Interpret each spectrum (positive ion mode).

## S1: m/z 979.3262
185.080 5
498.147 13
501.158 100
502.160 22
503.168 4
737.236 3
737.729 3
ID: Ion formula C40H60NaO26+; adduct and structure open. Estimated probability 0.97. RT 2.0 min.
Peak formulas, by exact mass: m/z 185.080 C9H13O4+ | m/z 498.147 C24H27NaO10+• | m/z 503.168 C29H27O8+

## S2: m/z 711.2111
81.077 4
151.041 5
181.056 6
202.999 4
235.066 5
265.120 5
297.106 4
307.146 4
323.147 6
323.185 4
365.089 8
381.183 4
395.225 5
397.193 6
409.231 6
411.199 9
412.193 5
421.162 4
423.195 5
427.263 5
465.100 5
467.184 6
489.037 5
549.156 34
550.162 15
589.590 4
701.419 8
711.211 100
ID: Ion formula C30H40NaO18+; adduct and structure open. Estimated probability 0.95. RT 2.6 min.
Chance of each structure for C30H40O18 [M+Na]+: C=CC1C(OC2OC(CO)C(O)C(O)C2O)OC=C(C(=O)O)C1CCOC(=O)c1ccc(OC2OC(CO)C(O)C(O)C2O)c(OC)c1: 0.08 | C=CC1C(OC2OC(CO)C(O)C(O)C2O)OC=C(C(=O)OC)C1COC(=O)c1ccc(OC2OC(CO)C(O)C(O)C2O)c(OC)c1: 0.04 | something else: 0.88
Peak formulas, by exact mass: m/z 265.120 C16H18NaO2+ | m/z 323.147 C17H23O6+ | m/z 381.183 C27H25O2+ | m/z 395.225 C18H35O9+ | m/z 409.231 C24H34NaO4+ | m/z 411.199 C21H31O8+ | m/z 421.162 C23H26NaO6+ | m/z 423.195 C29H27O3+ | m/z 549.156 C24H30NaO13+ | m/z 550.162 C24H31NaO13+• | m/z 711.211 C30H40NaO18+ precursor

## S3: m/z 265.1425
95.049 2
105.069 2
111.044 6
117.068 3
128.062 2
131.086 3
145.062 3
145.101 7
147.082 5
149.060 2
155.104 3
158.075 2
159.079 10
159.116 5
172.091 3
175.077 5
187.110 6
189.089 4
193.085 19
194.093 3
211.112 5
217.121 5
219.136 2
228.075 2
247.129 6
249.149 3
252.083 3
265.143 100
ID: Ion formula C15H21O4+; adduct and structure open. Estimated probability 1.00. RT 2.3 min.
Peak formulas, by exact mass: m/z 95.049 C6H7O+ | m/z 105.069 C8H9+ | m/z 111.044 C6H7O2+ | m/z 145.101 C11H13+ | m/z 149.060 C9H9O2+ | m/z 159.079 C11H11O+ | m/z 159.116 C12H15+ | m/z 187.110 C13H15O+ | m/z 189.089 C12H13O2+ | m/z 193.085 C11H13O3+ | m/z 194.093 C11H14O3+• | m/z 217.121 C14H17O2+ | m/z 219.136 C14H19O2+ | m/z 265.143 C15H21O4+ precursor
